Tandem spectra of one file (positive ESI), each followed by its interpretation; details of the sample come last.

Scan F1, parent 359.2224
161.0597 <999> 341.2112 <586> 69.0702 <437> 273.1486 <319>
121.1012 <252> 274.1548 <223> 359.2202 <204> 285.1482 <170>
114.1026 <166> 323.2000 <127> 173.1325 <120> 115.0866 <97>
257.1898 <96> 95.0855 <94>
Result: Main product ions: 341.2112 C22H29O3+, 323.2000 C22H27O2+, 285.1482 C18H21O3+, 273.1486 C17H21O3+, 161.0597 C10H9O2+, 69.0702 C5H9+. The ion is C22H31O4+. RT = 5.5 min

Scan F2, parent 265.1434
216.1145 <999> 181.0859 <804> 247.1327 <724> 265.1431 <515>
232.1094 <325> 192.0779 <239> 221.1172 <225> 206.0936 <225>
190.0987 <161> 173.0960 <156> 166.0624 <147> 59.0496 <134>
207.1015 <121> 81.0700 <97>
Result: Peaks explained: 247.1327 C15H19O3+, 181.0859 C10H13O3+. The ion is C15H21O4+. RT = 5.5 min

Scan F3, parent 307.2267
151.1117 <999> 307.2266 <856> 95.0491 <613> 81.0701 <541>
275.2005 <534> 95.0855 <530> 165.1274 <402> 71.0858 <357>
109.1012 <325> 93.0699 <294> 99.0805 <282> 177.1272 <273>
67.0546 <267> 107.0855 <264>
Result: Assigned ions: 151.1117 C10H15O+, 95.0491 C6H7O+, 81.0701 C6H9+. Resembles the [M+H-H2O]+ spectrum of FA 18:3;O2 (m/z 293.2111); the precursor differs by +CH2. Ion formula C19H31O3+. Suggests one more CH2 (methylated form or homolog). Treat the relationship as a lead only. RT = 5.5 min

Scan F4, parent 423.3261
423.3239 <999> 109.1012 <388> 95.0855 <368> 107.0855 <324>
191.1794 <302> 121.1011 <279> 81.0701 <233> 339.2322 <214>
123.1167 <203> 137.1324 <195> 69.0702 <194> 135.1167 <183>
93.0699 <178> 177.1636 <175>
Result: Main product ions: 109.1012 C8H13+, 95.0855 C7H11+. The ion is C29H43O2+. RT = 5.5 min

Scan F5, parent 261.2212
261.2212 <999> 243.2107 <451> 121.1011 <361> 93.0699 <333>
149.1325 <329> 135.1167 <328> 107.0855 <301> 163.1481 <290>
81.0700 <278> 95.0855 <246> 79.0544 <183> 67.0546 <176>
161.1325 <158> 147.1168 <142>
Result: Peaks explained: 243.2107 C18H27+, 149.1325 C11H17+, 107.0855 C8H11+, 93.0699 C7H9+. The ion is C18H29O+. RT = 5.5 min

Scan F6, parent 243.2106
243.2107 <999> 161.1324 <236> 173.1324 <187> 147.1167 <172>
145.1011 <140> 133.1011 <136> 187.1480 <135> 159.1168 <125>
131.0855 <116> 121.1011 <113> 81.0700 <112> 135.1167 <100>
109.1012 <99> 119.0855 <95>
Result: Fragments: 173.1324 C13H17+, 161.1324 C12H17+. The ion is C18H27+. RT = 5.5 min

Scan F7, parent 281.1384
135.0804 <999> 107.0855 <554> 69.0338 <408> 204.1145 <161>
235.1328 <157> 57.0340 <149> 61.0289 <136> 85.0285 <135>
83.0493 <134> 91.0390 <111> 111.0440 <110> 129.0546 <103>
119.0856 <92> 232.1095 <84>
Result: Peaks explained: 135.0804 C9H11O+, 107.0855 C8H11+. The ion is C15H21O5+. RT = 5.6 min.
Candidates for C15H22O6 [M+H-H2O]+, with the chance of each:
  Cc1ccc(C2OC(CO)C(O)C(C(O)CO)O2)cc1C: 27%
  Cc1ccc(C2OCC(O)C(C(O)C(O)CO)O2)cc1C: 9%
  Cc1ccc(C2OCC(O)C(C(O)C(O)CO)O2)c(C)c1: 7%
  something else: 57%

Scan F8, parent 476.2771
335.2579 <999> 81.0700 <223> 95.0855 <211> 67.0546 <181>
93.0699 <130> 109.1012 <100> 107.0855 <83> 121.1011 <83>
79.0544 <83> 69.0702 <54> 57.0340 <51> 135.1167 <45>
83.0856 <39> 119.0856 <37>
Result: Main product ions: 335.2579 C21H35O3+, 81.0700 C6H9+. Fragments are those of a lysophosphatidylethanolamine. Mass fits LPE 18:3, C23H42NO7P, as [M+H]+. RT = 5.6 min

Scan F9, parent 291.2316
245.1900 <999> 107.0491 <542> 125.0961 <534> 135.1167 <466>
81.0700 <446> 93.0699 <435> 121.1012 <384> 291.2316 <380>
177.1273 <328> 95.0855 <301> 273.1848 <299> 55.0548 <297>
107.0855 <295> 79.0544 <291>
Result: The ion is C19H31O2+. RT = 5.6 min

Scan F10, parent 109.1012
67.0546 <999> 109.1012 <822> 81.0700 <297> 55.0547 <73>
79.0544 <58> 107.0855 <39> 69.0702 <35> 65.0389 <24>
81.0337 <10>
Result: The ion is C8H13+. RT = 5.6 min

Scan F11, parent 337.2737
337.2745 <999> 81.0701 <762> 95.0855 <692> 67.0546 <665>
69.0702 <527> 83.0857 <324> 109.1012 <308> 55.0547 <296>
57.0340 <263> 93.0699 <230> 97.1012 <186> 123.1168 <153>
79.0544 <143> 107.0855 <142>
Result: Fragment formulas: 95.0855 C7H11+, 81.0701 C6H9+, 67.0546 C5H7+. The ion is C21H37O3+. RT = 5.6 min

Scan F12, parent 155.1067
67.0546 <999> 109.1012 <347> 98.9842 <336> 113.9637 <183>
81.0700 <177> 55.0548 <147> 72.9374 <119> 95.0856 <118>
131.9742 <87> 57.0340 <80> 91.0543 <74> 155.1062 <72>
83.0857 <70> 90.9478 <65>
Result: Main product ions: 109.1012 C8H13+, 81.0700 C6H9+, 67.0546 C5H7+. Likely formula C9H14O2 ([M+H]+, ion C9H15O2+). RT = 5.6 min

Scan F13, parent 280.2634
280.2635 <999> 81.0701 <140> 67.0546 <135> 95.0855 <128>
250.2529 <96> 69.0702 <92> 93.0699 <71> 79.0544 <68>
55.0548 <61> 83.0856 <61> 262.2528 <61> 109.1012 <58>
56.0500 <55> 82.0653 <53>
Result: Assigned ions: 81.0701 C6H9+, 67.0546 C5H7+. The ion is C18H34NO+. RT = 5.6 min

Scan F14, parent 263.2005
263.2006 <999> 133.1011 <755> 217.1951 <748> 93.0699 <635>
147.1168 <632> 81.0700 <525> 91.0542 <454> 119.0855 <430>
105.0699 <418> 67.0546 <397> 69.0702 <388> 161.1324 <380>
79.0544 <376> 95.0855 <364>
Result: Fragments: 217.1951 C16H25+, 93.0699 C7H9+. The ion is C17H27O2+. RT = 5.6 min

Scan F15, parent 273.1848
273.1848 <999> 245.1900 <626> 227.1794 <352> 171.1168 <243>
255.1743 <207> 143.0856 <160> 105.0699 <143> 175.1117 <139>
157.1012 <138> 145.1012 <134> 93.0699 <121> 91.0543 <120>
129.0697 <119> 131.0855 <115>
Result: Fragment formulas: 255.1743 C18H23O+, 245.1900 C17H25O+, 227.1794 C17H23+, 171.1168 C13H15+. The ion is C18H25O2+. Possibly an in-source product of F9. RT = 5.7 min

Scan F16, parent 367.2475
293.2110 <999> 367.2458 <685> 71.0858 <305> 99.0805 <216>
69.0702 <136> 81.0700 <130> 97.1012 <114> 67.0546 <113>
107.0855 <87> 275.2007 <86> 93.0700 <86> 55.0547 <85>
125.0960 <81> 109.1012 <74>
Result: Fragments: 293.2110 C18H29O3+, 99.0805 C6H11O+, 71.0858 C5H11+. The ion is C21H35O5+. RT = 5.7 min

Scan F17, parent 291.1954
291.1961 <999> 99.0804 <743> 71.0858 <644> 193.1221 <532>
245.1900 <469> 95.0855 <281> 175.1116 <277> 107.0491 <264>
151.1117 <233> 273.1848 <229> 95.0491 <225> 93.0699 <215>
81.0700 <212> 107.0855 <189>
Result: Fragment formulas: 245.1900 C17H25O+, 193.1221 C12H17O2+, 175.1116 C12H15O+, 99.0804 C6H11O+, 95.0855 C7H11+, 71.0858 C5H11+. The ion is C18H27O3+. RT = 5.7 min

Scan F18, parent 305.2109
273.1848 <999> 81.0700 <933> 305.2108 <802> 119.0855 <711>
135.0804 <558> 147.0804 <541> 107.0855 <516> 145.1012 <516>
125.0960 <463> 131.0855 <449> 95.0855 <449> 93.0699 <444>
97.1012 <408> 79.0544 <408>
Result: Fragment formulas: 119.0855 C9H11+, 81.0700 C6H9+. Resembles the [M+H-H2O]+ spectrum of FA 18:3;O2 (m/z 293.2111); the precursor differs by +C. Ion formula C19H29O3+. The formula is firmer than the structure. RT = 5.7 min

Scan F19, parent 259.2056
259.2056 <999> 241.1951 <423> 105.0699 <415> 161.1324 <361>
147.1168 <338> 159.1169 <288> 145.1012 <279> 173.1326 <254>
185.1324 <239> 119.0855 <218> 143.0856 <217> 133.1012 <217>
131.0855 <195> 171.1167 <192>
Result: Assigned ions: 241.1951 C18H25+, 161.1324 C12H17+, 105.0699 C8H9+. The ion is C18H27O+. Likely class: Fatty Acyls. RT = 5.7 min

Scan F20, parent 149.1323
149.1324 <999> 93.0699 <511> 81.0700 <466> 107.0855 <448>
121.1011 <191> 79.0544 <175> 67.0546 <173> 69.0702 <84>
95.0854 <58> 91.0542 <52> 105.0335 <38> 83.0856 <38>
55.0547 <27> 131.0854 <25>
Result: Assigned ions: 107.0855 C8H11+, 93.0699 C7H9+, 81.0700 C6H9+, 79.0544 C6H7+. The ion is C11H17+. RT = 5.7 min

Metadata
Source given for the study: environmental samples
Mass spectrometer: Q Exactive
Method: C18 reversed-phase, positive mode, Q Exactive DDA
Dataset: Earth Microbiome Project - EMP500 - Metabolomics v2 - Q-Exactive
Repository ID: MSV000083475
